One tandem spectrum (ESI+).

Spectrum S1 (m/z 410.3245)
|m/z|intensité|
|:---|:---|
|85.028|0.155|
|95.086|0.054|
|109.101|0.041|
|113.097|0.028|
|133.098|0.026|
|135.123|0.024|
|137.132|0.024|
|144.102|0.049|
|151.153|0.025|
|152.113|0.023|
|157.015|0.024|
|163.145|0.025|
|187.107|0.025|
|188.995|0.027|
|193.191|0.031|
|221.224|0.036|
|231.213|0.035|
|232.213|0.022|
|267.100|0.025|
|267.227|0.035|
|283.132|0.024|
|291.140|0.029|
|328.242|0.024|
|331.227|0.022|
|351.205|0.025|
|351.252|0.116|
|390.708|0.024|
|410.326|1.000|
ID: Lipid: CAR 17:2 (C24H43NO4, [M+H]+). Retention time: 5.8 min.
Assigned peaks: 85.028 = C4H5O2+; 95.086 = C7H11+; 109.101 = C8H13+; 113.097 = C7H13O+; 137.132 = C10H17+; 144.102 = C7H14NO2+; 221.224 = C16H29+; 231.213 = C17H27+; 351.252 = C21H35O4+; 410.326 = C24H44NO4+ (precursor)

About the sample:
Sample origin: Homo sapiens
Mass spectrometer: maXis
Study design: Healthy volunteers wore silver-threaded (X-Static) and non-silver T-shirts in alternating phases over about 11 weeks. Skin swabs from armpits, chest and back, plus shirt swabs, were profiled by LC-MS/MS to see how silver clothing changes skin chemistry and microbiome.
Sample: clinical group: healthy; material: skin swab, armpit; method: reverse phase C18, positive ESI, Maxis Impact II; time: Week 3
Study: Lululemon clothes study
Accession: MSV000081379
